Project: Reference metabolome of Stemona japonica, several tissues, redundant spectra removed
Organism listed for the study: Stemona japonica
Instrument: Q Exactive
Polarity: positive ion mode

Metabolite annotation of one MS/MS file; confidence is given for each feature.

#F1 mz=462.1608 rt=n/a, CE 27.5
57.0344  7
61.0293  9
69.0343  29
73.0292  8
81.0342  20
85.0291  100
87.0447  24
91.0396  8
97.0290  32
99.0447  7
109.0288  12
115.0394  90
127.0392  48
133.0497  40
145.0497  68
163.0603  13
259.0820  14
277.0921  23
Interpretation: C19H28NO12+; most likely C19H24O12 as [M+NH4]+. No structure assigned. Estimated probability 0.98.

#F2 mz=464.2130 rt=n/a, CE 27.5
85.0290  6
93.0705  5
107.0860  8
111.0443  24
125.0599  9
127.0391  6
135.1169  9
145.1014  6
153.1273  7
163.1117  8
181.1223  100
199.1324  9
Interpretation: Assigned ions: 199.1324 C11H19O3+, 181.1223 C11H17O2+, 135.1169 C10H15+, 111.0443 C6H7O2+. C20H34NO11+; most likely C20H30O11 as [M+NH4]+. No structure assigned. Estimated probability 0.93.

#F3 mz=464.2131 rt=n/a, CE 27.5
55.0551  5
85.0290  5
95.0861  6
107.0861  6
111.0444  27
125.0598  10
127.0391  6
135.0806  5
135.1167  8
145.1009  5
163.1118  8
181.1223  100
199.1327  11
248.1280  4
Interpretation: C20H34NO11+; most likely C20H30O11 as [M+NH4]+. No structure assigned. Estimated probability 0.93.

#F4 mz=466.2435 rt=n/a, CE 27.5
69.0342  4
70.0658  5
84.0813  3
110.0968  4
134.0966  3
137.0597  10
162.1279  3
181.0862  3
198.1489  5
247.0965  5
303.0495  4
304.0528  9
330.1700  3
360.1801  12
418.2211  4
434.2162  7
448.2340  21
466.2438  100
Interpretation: Assigned ions: 448.2340 C24H34NO7+, 360.1801 C20H26NO5+. C24H36NO8+; most likely C24H35NO8 as [M+H]+. No structure assigned. Estimated probability 0.92.

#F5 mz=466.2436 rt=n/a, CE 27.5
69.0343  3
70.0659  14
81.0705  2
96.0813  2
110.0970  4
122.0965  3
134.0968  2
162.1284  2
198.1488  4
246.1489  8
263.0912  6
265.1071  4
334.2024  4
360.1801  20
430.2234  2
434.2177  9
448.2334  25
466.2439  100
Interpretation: Fragments: 448.2334 C24H34NO7+, 434.2177 C23H32NO7+, 360.1801 C20H26NO5+, 70.0659 C4H8N+. C24H36NO8+; most likely C24H35NO8 as [M+H]+. No structure assigned. Class: Azepines. Estimated probability 0.94.

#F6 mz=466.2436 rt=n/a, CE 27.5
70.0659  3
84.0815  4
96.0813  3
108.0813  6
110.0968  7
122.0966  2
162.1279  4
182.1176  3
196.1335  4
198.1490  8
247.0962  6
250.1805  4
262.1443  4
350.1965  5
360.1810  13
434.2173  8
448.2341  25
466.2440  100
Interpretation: Peaks explained: 448.2341 C24H34NO7+, 360.1810 C20H26NO5+. The ion is C24H36NO8+. Estimated probability 0.98.

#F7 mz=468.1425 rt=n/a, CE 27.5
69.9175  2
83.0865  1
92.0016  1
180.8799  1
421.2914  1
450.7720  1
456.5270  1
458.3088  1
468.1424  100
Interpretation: No annotation.

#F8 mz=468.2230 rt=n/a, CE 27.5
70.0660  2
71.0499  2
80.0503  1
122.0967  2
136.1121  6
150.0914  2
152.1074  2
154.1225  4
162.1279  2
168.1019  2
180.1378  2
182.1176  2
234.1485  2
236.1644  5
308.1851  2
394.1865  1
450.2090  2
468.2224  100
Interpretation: Precursor ion composition C23H34NO9+; no structure assigned.

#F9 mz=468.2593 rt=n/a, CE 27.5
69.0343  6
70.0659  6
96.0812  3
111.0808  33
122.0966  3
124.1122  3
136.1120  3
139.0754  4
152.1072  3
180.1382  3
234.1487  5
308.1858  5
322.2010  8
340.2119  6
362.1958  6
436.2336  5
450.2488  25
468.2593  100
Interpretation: The ion is C24H38NO8+. Estimated probability 0.99.

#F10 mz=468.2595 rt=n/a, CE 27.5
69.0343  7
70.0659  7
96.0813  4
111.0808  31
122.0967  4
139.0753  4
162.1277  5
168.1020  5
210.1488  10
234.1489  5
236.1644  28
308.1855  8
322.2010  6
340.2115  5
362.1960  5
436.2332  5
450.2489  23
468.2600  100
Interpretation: The ion is C24H38NO8+. Estimated probability 0.99.

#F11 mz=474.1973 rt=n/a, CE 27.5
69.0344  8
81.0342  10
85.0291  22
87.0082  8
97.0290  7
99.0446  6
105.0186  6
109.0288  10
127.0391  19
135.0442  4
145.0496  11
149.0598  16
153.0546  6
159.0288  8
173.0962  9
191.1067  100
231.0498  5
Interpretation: C21H32NO11+; most likely C21H28O11 as [M+NH4]+. No structure assigned. Estimated probability 0.96.

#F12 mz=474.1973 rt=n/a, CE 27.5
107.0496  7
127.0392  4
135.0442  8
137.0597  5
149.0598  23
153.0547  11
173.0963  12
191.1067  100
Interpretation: C21H32NO11+; most likely C21H28O11 as [M+NH4]+. No structure assigned. Estimated probability 0.95.

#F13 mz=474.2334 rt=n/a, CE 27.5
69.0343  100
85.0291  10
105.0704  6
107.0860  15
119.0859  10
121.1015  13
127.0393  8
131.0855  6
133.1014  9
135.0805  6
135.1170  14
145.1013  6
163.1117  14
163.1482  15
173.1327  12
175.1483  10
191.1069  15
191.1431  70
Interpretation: Assigned ions: 191.1431 C13H19O+, 191.1069 C12H15O2+, 163.1482 C12H19+, 163.1117 C11H15O+, 107.0860 C8H11+, 69.0343 C4H5O+. C22H36NO10+; most likely C22H32O10 as [M+NH4]+. No structure assigned. Estimated probability 0.93.

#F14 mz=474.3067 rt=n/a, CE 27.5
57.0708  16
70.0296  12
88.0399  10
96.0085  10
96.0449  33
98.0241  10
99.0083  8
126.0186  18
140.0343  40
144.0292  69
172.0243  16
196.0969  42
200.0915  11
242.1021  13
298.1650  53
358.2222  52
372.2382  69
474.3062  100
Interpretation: C24H44NO8+; most likely C24H43NO8 as [M+H]+. No structure assigned. Class: Carboxylic acids and derivatives. Estimated probability 1.00.
Chance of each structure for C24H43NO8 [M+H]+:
  CCCCOC(=O)CC(NC(CC(=O)OCCCC)C(=O)OCCCC)C(=O)OCCCC (in silico), p=0.16
  none of these, p=0.84

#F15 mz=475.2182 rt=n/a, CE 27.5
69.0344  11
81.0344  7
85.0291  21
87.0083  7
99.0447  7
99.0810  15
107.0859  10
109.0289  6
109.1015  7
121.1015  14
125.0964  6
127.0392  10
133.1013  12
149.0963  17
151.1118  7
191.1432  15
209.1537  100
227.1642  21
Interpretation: The ion is C22H35O11+. Estimated probability 0.99.

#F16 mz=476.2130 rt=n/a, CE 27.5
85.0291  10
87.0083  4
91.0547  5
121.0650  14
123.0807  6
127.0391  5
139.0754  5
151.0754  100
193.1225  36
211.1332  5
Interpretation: C21H34NO11+; most likely C21H30O11 as [M+NH4]+. No structure assigned. Class: Organooxygen compounds. Estimated probability 0.97.

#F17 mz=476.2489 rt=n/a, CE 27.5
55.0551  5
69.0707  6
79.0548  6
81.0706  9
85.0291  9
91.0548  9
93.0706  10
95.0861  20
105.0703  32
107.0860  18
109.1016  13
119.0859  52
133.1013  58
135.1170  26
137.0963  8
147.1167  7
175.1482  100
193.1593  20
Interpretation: Fragments: 175.1482 C13H19+, 133.1013 C10H13+, 119.0859 C9H11+, 105.0703 C8H9+. C22H38NO10+; most likely C22H34O10 as [M+NH4]+. No structure assigned. Class: Prenol lipids. Estimated probability 0.96.

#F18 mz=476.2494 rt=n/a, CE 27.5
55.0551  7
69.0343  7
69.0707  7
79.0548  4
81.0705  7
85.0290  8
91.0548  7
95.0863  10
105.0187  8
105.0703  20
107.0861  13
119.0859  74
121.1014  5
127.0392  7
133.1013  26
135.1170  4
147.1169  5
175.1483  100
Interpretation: C22H38NO10+; most likely C22H34O10 as [M+NH4]+. No structure assigned. Class: Prenol lipids. Estimated probability 0.97.

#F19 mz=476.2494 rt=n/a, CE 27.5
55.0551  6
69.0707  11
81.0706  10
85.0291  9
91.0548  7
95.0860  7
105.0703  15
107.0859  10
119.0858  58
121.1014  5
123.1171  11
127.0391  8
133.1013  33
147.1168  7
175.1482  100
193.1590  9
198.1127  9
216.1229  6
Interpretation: C22H38NO10+; most likely C22H34O10 as [M+NH4]+. No structure assigned. Class: Prenol lipids. Estimated probability 0.96.

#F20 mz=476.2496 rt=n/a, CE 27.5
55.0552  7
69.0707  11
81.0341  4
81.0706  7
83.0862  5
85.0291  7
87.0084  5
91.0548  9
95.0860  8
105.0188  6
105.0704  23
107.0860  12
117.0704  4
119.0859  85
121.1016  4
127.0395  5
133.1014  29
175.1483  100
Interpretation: C22H38NO10+; most likely C22H34O10 as [M+NH4]+. No structure assigned. Class: Prenol lipids. Estimated probability 0.97.

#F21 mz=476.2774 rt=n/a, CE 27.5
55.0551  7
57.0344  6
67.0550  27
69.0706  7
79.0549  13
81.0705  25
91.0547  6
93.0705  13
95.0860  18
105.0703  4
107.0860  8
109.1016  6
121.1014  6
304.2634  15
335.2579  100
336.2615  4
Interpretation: Fragments: 335.2579 C21H35O3+, 81.0705 C6H9+, 67.0550 C5H7+. [M+H]+ of LPE 18:3, C23H42NO7P (rule-based lipid annotation).

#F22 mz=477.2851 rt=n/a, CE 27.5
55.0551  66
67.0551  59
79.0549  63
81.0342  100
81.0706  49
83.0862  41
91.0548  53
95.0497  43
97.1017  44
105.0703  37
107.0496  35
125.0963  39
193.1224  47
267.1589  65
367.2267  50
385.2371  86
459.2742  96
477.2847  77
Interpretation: The ion is C27H41O7+. Estimated probability 0.95.

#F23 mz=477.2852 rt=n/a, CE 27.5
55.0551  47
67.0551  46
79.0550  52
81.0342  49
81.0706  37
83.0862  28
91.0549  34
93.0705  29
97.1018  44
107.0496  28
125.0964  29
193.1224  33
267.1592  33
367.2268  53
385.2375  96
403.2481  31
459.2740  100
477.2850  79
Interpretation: The ion is C27H41O7+. Estimated probability 0.94.

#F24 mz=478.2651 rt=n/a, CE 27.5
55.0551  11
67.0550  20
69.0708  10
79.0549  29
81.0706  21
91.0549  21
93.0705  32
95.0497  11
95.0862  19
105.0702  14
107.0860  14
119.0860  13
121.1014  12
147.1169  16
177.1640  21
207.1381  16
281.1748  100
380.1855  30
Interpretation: C22H40NO10+; most likely C22H36O10 as [M+NH4]+. No structure assigned. Estimated probability 0.92.

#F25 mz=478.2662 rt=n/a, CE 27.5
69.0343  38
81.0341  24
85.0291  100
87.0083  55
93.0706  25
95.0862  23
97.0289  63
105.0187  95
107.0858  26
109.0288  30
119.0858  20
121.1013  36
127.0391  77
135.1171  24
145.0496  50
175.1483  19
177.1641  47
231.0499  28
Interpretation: Peaks explained: 127.0391 C6H7O3+, 105.0187 C3H5O4+, 85.0291 C4H5O2+. C22H40NO10+; most likely C22H36O10 as [M+NH4]+. No structure assigned. Estimated probability 0.98.

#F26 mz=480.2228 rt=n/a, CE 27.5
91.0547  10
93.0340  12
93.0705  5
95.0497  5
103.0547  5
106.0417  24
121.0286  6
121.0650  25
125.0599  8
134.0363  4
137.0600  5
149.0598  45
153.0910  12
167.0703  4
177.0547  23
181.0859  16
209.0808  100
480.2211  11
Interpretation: Main product ions: 209.0808 C11H13O4+, 149.0598 C9H9O2+. C24H34NO9+; most likely C24H30O9 as [M+NH4]+. No structure assigned. Estimated probability 0.93.

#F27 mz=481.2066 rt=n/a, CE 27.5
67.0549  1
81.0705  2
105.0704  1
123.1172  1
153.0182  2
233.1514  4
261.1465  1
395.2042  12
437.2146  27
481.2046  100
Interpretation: C22H34NaO10+; most likely C22H34O10 as [M+Na]+. No structure assigned. Estimated probability 0.97.

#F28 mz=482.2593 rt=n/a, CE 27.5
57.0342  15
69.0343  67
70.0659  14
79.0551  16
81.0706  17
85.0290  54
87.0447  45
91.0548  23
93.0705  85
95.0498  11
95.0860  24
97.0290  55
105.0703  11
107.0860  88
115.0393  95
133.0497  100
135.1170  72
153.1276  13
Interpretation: Peaks explained: 135.1170 C10H15+, 133.0497 C5H9O4+, 115.0393 C5H7O3+, 107.0860 C8H11+, 93.0705 C7H9+, 69.0343 C4H5O+. C21H40NO11+; most likely C21H36O11 as [M+NH4]+. No structure assigned. Class: Prenol lipids. Estimated probability 0.96.

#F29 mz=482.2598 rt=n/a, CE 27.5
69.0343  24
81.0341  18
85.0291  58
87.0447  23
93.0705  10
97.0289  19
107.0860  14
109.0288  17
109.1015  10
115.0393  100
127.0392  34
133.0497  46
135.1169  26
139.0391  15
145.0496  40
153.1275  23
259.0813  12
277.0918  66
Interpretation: C21H40NO11+; most likely C21H36O11 as [M+NH4]+. No structure assigned. Estimated probability 0.98.
